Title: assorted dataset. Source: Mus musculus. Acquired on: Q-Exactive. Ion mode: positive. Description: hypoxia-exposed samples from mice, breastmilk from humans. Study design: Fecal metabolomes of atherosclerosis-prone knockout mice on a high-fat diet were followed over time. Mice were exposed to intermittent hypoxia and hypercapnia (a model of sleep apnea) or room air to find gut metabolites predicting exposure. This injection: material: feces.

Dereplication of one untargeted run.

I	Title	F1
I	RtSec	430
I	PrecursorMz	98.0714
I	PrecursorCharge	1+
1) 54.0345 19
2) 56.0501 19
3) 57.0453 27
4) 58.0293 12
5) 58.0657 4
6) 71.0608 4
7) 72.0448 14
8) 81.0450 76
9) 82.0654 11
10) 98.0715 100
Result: The ion is C4H8N3+. Estimated probability 1.00.
Annotated peaks: 98.0715 C4H8N3+ precursor; 81.0450 C4H5N2+ (NH3 lost); 71.0608 C3H7N2+ (HCN lost); 58.0657 C3H8N+ (CN2 lost); 57.0453 C2H5N2+ (C2H3N lost); 56.0501 C3H6N+ (CH2N2 lost); 54.0345 C3H4N+ (CH4N2 lost)

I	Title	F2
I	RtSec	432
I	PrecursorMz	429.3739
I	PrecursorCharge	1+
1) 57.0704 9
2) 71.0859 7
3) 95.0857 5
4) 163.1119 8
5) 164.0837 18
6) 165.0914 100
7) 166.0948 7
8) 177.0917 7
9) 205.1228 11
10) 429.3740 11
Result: The ion is C29H49O2+. Class: Prenol lipids. Estimated probability 0.98.
Candidates for C29H48O2 [M+H]+, with the chance of each: Cc1c(C)c2c(c(C)c1O)CCC(C)(C=CCC(C)CCCC(C)CCCC(C)C)O2 26%; not listed 74%
Annotated peaks: 429.3740 C29H49O2+ precursor; 205.1228 C13H17O2+; 177.0917 C11H13O2+; 165.0914 C10H13O2+; 164.0837 C10H12O2+•; 163.1119 C11H15O+; 95.0857 C7H11+; 71.0859 C5H11+; 57.0704 C4H9+

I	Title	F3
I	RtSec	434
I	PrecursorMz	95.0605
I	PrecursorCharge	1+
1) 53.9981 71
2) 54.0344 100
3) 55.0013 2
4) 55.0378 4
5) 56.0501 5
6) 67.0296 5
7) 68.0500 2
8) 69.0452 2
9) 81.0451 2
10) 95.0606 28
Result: The ion is C5H7N2+. Estimated probability 1.00.
Annotated peaks: 95.0606 C5H7N2+ precursor; 67.0296 C3H3N2+ (C2H4 lost); 56.0501 C3H6N+ (C2HN lost); 54.0344 C3H4N+ (C2H3N lost)

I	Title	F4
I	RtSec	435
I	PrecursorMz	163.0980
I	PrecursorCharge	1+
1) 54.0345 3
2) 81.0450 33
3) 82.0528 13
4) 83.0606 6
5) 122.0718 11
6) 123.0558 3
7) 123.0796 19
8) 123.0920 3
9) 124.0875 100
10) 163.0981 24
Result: The ion is C8H11N4+. Estimated probability 0.94.
Annotated peaks: 163.0981 C8H11N4+ precursor; 124.0875 C6H10N3+ (C2HN lost); 123.0796 C6H9N3+•; 122.0718 C6H8N3+ (C2H3N lost); 83.0606 C4H7N2+ (C4H4N2 lost); 81.0450 C4H5N2+ (C4H6N2 lost)

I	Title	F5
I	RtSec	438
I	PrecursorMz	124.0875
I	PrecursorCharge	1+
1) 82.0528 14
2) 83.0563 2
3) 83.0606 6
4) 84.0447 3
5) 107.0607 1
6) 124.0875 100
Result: The ion is C6H10N3+. Estimated probability 0.92.
Annotated peaks: 124.0875 C6H10N3+ precursor; 107.0607 C6H7N2+ (NH3 lost); 83.0606 C4H7N2+ (C2H3N lost)

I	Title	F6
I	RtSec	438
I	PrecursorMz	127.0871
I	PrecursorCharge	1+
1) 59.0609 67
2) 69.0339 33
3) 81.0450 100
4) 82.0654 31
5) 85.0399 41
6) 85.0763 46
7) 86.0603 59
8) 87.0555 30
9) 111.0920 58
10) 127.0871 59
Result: The ion is C6H11N2O+. Estimated probability 0.97.
Annotated peaks: 127.0871 C6H11N2O+ precursor; 87.0555 C3H7N2O+ (C3H4 lost); 86.0603 C4H8NO+ (C2H3N lost); 85.0763 C4H9N2+ (C2H2O lost); 85.0399 C3H5N2O+ (C3H6 lost); 82.0654 C5H8N+ (CH3NO lost); 81.0450 C4H5N2+ (C2H6O lost); 69.0339 C4H5O+ (C2H6N2 lost); 59.0609 C2H7N2+ (C4H4O lost)

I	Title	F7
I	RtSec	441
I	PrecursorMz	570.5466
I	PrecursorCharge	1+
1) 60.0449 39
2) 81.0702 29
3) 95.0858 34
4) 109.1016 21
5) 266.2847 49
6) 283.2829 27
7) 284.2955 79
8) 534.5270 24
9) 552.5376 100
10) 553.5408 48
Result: [M+H]+ of Cer 35:0;O3, C35H71NO4. Estimated probability 0.94.
Annotated peaks: 552.5376 C35H70NO3+ (H2O lost); 534.5270 C35H68NO2+ (2 H2O lost); 284.2955 C18H38NO+; 266.2847 C18H36N+; 109.1016 C8H13+; 95.0858 C7H11+; 81.0702 C6H9+; 60.0449 C2H6NO+

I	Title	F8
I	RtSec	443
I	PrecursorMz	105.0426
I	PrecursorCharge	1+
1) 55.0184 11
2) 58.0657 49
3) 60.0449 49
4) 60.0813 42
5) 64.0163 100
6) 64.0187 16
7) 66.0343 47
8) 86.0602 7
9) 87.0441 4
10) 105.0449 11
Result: The ion is C4H6N2Na+. This ion alone may not settle the call. Estimated probability 0.97.
Annotated peaks: 66.0343 C4H4N+ (H2NNa lost); 64.0187 C4H2N+ (H4NNa lost); 64.0163 C2H3NNa+ (C2H3N lost)

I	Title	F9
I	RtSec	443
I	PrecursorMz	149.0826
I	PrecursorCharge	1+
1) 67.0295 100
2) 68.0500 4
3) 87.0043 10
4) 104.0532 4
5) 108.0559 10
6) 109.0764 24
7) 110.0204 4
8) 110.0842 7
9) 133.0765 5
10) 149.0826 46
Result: The ion is C7H9N4+. Estimated probability 0.99.
Candidates for C7H8N4 [M+H]+, with the chance of each: (2,6-dimethylpyrimidin-4-yl)cyanamide, Cc1cc(NC#N)nc(C)n1 8%; Cc1nc(C)nc(CC#N)n1 (in silico) 3%; not listed 89%
Annotated peaks: 149.0826 C7H9N4+ precursor; 109.0764 C6H9N2+ (CN2 lost); 108.0559 C5H6N3+ (C2H3N lost); 67.0295 C3H3N2+ (C4H6N2 lost)

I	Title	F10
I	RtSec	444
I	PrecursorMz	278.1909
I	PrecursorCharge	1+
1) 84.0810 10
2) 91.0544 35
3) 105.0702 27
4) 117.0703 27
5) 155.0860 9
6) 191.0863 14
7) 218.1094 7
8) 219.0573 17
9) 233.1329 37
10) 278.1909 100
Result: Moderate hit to Amitriptyline, N(C)(C)CCC=C1c2ccccc2CCc2ccccc21; C20H23N as [M+H]+. The formula is firmer than the structure. Class: Benzenoids / Dibenzocycloheptenes.
Annotated peaks: 278.1909 C20H24N+ precursor; 233.1329 C18H17+ (C2H7N lost); 218.1094 C17H14+•; 191.0863 C15H11+ (C5H13N lost); 155.0860 C12H11+; 117.0703 C9H9+; 105.0702 C8H9+; 91.0544 C7H7+; 84.0810 C5H10N+

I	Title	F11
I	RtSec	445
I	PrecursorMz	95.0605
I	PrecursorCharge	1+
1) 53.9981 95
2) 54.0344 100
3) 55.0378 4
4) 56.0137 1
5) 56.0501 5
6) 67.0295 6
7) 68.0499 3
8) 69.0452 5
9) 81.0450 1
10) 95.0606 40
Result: The ion is C5H7N2+. Estimated probability 1.00.
Annotated peaks: 95.0606 C5H7N2+ precursor; 69.0452 C3H5N2+ (C2H2 lost); 67.0295 C3H3N2+ (C2H4 lost); 56.0501 C3H6N+ (C2HN lost); 54.0344 C3H4N+ (C2H3N lost)

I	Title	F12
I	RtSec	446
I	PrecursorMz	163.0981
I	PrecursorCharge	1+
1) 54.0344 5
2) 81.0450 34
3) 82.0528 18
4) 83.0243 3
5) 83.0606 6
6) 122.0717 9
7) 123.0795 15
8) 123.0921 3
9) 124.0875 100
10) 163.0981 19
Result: The ion is C8H11N4+. Estimated probability 0.94.
Annotated peaks: 163.0981 C8H11N4+ precursor; 124.0875 C6H10N3+ (C2HN lost); 123.0795 C6H9N3+•; 122.0717 C6H8N3+ (C2H3N lost); 83.0606 C4H7N2+ (C4H4N2 lost); 81.0450 C4H5N2+ (C4H6N2 lost); 54.0344 C3H4N+

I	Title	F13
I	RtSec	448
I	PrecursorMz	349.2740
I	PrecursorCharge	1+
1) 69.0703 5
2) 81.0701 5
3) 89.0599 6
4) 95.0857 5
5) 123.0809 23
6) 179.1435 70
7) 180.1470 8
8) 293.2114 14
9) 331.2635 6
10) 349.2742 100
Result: The ion is C22H37O3+. Estimated probability 0.99.
Annotated peaks: 349.2742 C22H37O3+ precursor; 331.2635 C22H35O2+ (H2O lost); 293.2114 C18H29O3+ (C4H8 lost); 179.1435 C12H19O+; 123.0809 C8H11O+; 95.0857 C7H11+; 81.0701 C6H9+; 69.0703 C5H9+

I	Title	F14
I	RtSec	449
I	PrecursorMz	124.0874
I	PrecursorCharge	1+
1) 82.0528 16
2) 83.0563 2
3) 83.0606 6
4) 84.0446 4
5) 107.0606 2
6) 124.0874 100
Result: The ion is C6H10N3+. Estimated probability 0.95.
Annotated peaks: 124.0874 C6H10N3+ precursor; 107.0606 C6H7N2+ (NH3 lost); 83.0606 C4H7N2+ (C2H3N lost)

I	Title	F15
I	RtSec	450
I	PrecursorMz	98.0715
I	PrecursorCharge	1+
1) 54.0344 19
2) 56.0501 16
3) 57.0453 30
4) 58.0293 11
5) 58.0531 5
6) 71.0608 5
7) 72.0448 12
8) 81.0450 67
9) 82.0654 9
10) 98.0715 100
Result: The ion is C4H8N3+. Estimated probability 1.00.
Annotated peaks: 98.0715 C4H8N3+ precursor; 81.0450 C4H5N2+ (NH3 lost); 71.0608 C3H7N2+ (HCN lost); 57.0453 C2H5N2+ (C2H3N lost); 56.0501 C3H6N+ (CH2N2 lost); 54.0344 C3H4N+ (CH4N2 lost)

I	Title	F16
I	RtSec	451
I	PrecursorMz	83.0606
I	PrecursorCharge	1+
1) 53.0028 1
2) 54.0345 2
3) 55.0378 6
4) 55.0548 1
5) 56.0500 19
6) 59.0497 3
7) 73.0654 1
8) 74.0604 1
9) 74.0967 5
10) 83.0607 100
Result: C4H7N2+; most likely C4H6N2 as [M+H]+. No structure assigned. Estimated probability 0.98.
Candidates for C4H6N2 [M+H]+, with the chance of each: 1-Methylimidazole, Cn1ccnc1 18%; 4-methylimidazole, Cc1cnc[nH]1 7%; not listed 75%
Annotated peaks: 83.0607 C4H7N2+ precursor; 56.0500 C3H6N+ (HCN lost); 54.0345 C3H4N+ (CH3N lost)

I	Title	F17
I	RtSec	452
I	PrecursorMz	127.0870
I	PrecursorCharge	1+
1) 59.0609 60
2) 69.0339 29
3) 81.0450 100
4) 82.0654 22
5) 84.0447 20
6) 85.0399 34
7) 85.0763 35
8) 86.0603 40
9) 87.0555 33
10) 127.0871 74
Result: The ion is C6H11N2O+. Estimated probability 0.97.
Annotated peaks: 127.0871 C6H11N2O+ precursor; 87.0555 C3H7N2O+ (C3H4 lost); 86.0603 C4H8NO+ (C2H3N lost); 85.0763 C4H9N2+ (C2H2O lost); 85.0399 C3H5N2O+ (C3H6 lost); 84.0447 C4H6NO+ (C2H5N lost); 82.0654 C5H8N+ (CH3NO lost); 81.0450 C4H5N2+ (C2H6O lost); 69.0339 C4H5O+ (C2H6N2 lost); 59.0609 C2H7N2+ (C4H4O lost)

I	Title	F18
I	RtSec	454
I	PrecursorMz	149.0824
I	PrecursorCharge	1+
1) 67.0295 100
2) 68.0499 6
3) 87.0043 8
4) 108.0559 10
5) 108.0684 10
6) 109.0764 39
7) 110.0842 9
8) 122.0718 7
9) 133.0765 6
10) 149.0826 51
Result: The ion is C7H9N4+. Estimated probability 0.99.
Annotated peaks: 149.0826 C7H9N4+ precursor; 122.0718 C6H8N3+ (HCN lost); 109.0764 C6H9N2+ (CN2 lost); 108.0684 C6H8N2+•; 108.0559 C5H6N3+ (C2H3N lost); 68.0499 C4H6N+ (C3H3N3 lost); 67.0295 C3H3N2+ (C4H6N2 lost)

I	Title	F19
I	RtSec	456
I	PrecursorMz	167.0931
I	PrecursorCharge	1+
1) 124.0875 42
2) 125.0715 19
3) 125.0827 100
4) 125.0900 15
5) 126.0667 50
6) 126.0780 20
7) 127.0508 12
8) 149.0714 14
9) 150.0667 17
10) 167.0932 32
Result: The ion is C7H11N4O+. Estimated probability 0.96.
Annotated peaks: 167.0932 C7H11N4O+ precursor; 150.0667 C7H8N3O+ (NH3 lost); 126.0667 C5H8N3O+ (C2H3N lost); 125.0827 C5H9N4+ (C2H2O lost); 125.0715 C6H9N2O+ (CH2N2 lost); 124.0875 C6H10N3+ (HNCO lost)

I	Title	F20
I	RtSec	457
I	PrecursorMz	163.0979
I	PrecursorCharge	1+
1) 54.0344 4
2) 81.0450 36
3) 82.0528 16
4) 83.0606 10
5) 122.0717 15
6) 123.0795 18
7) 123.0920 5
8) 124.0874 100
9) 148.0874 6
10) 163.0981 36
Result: The ion is C8H11N4+. Estimated probability 0.94.
Annotated peaks: 163.0981 C8H11N4+ precursor; 124.0874 C6H10N3+ (C2HN lost); 123.0920 C7H11N2+ (CN2 lost); 123.0795 C6H9N3+•; 122.0717 C6H8N3+ (C2H3N lost); 83.0606 C4H7N2+ (C4H4N2 lost); 81.0450 C4H5N2+ (C4H6N2 lost); 54.0344 C3H4N+

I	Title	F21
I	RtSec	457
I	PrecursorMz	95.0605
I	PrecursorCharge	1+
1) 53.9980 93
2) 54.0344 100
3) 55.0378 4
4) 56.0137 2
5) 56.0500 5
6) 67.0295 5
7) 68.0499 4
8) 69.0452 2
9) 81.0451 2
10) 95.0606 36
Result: The ion is C5H7N2+. Estimated probability 1.00.
Annotated peaks: 95.0606 C5H7N2+ precursor; 68.0499 C4H6N+ (HCN lost); 67.0295 C3H3N2+ (C2H4 lost); 56.0500 C3H6N+ (C2HN lost); 54.0344 C3H4N+ (C2H3N lost)

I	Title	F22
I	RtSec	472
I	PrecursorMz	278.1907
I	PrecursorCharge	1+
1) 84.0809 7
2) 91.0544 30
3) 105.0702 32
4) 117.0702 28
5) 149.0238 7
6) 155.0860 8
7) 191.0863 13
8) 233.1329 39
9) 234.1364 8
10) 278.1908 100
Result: [M+H]+ of Amitriptyline (C20H23N); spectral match. CN(C)CCC=C1c2ccccc2CCc2ccccc21. Compound class: Benzenoids / Dibenzocycloheptenes.
Annotated peaks: 278.1908 C20H24N+ precursor; 233.1329 C18H17+ (C2H7N lost); 191.0863 C15H11+ (C5H13N lost); 155.0860 C12H11+; 117.0702 C9H9+; 105.0702 C8H9+; 91.0544 C7H7+ benzyl/tropylium; 84.0809 C5H10N+

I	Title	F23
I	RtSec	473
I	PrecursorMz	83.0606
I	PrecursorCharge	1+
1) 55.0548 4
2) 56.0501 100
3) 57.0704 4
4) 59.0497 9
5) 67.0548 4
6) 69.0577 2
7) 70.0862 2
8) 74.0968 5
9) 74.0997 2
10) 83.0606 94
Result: C4H7N2+; most likely C4H6N2 as [M+H]+. No structure assigned. Estimated probability 0.94.
Candidates for C4H6N2 [M+H]+, with the chance of each: Fomepizole, Cc1cn[nH]c1 29%; 4-methylimidazole, Cc1cnc[nH]1 6%; not listed 65%
Annotated peaks: 83.0606 C4H7N2+ precursor; 56.0501 C3H6N+ (HCN lost)

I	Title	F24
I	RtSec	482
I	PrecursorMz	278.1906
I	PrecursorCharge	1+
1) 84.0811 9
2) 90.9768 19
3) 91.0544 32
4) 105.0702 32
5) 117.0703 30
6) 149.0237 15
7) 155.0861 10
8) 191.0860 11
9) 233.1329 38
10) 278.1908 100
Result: The ion is C20H24N+. Class: Dibenzocycloheptenes. Estimated probability 1.00.
Annotated peaks: 278.1908 C20H24N+ precursor; 233.1329 C18H17+ (C2H7N lost); 191.0860 C15H11+ (C5H13N lost); 155.0861 C12H11+; 117.0703 C9H9+; 105.0702 C8H9+; 91.0544 C7H7+; 84.0811 C5H10N+

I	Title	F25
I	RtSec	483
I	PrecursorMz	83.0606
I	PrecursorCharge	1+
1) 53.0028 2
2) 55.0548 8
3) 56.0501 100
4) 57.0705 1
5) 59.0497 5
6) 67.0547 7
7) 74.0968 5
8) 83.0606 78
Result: C4H7N2+; most likely C4H6N2 as [M+H]+. No structure assigned. Estimated probability 0.96.
Candidates for C4H6N2 [M+H]+, with the chance of each: Fomepizole, Cc1cn[nH]c1 29%; 4-methylimidazole, Cc1cnc[nH]1 6%; not listed 65%
Annotated peaks: 83.0606 C4H7N2+ precursor; 56.0501 C3H6N+ (HCN lost)

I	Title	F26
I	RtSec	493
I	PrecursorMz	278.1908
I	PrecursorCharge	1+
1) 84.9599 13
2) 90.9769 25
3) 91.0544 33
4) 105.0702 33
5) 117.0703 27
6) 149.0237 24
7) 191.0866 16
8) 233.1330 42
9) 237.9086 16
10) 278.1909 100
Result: The ion is C20H24N+. Estimated probability 1.00.
Annotated peaks: 278.1909 C20H24N+ precursor; 233.1330 C18H17+ (C2H7N lost); 191.0866 C15H11+ (C5H13N lost); 117.0703 C9H9+; 105.0702 C8H9+; 91.0544 C7H7+

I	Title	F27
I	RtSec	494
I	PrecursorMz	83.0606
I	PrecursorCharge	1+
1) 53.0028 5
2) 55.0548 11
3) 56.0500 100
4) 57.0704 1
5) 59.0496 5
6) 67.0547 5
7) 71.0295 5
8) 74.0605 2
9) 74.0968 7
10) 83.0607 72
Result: C4H7N2+; most likely C4H6N2 as [M+H]+. No structure assigned. Estimated probability 0.97.
Candidates for C4H6N2 [M+H]+, with the chance of each: Fomepizole, Cc1cn[nH]c1 30%; 4-methylimidazole, Cc1cnc[nH]1 6%; not listed 64%
Annotated peaks: 83.0607 C4H7N2+ precursor; 56.0500 C3H6N+ (HCN lost)

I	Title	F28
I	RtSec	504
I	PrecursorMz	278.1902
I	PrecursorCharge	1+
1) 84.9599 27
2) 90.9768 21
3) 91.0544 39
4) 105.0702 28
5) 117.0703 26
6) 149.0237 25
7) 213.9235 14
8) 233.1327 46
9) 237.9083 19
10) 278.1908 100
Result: The ion is C20H24N+. Class: Dibenzocycloheptenes. Estimated probability 1.00.
Annotated peaks: 278.1908 C20H24N+ precursor; 233.1327 C18H17+ (C2H7N lost); 117.0703 C9H9+; 105.0702 C8H9+; 91.0544 C7H7+

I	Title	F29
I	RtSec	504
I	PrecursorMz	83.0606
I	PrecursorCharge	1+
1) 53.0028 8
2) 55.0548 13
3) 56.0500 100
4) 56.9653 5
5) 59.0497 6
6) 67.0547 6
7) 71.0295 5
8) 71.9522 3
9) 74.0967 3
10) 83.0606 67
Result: C4H7N2+; most likely C4H6N2 as [M+H]+. No structure assigned. Estimated probability 0.97.
Candidates for C4H6N2 [M+H]+, with the chance of each: Fomepizole, Cc1cn[nH]c1 30%; 4-methylimidazole, Cc1cnc[nH]1 6%; not listed 64%
Annotated peaks: 83.0606 C4H7N2+ precursor; 56.0500 C3H6N+ (HCN lost)

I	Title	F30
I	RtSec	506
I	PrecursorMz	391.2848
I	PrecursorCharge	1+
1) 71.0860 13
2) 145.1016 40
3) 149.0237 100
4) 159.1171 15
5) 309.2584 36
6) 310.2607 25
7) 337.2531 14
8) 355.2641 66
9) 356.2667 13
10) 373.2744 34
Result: Tentative: 12-Ketolithocholic acid (C24H38O4, [M+H]+), CC(CCC(=O)O)C1CCC2C3CCC4CC(O)CCC4(C)C3CC(=O)C12C, or a close isomer.
Annotated peaks: 373.2744 C24H37O3+ (H2O lost); 355.2641 C24H35O2+ (2 H2O lost); 337.2531 C24H33O+ (3 H2O lost); 309.2584 C23H33+ (CH6O4 lost); 159.1171 C12H15+; 149.0237 C8H5O3+; 145.1016 C11H13+

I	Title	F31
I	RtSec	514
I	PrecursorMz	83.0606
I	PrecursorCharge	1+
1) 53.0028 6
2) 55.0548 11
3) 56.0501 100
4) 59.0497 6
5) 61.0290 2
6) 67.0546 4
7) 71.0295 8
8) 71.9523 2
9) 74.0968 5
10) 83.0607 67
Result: C4H7N2+; most likely C4H6N2 as [M+H]+. No structure assigned. Estimated probability 0.97.
Candidates for C4H6N2 [M+H]+, with the chance of each: Fomepizole, Cc1cn[nH]c1 30%; 4-methylimidazole, Cc1cnc[nH]1 6%; not listed 64%
Annotated peaks: 83.0607 C4H7N2+ precursor; 56.0501 C3H6N+ (HCN lost)

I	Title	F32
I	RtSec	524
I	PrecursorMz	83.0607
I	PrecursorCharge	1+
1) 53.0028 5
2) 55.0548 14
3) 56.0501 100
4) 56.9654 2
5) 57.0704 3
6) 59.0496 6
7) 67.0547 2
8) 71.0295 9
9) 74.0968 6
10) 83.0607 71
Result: C4H7N2+; most likely C4H6N2 as [M+H]+. No structure assigned. Estimated probability 0.97.
Candidates for C4H6N2 [M+H]+, with the chance of each: Fomepizole, Cc1cn[nH]c1 30%; 4-methylimidazole, Cc1cnc[nH]1 6%; not listed 64%
Annotated peaks: 83.0607 C4H7N2+ precursor; 56.0501 C3H6N+ (HCN lost)

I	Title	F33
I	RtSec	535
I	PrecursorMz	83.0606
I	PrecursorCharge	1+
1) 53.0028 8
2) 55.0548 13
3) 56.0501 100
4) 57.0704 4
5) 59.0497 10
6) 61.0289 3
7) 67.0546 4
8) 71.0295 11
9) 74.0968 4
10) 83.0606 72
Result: C4H7N2+; most likely C4H6N2 as [M+H]+. No structure assigned. Estimated probability 0.96.
Candidates for C4H6N2 [M+H]+, with the chance of each: Fomepizole, Cc1cn[nH]c1 29%; 4-methylimidazole, Cc1cnc[nH]1 6%; not listed 65%
Annotated peaks: 83.0606 C4H7N2+ precursor; 56.0501 C3H6N+ (HCN lost)
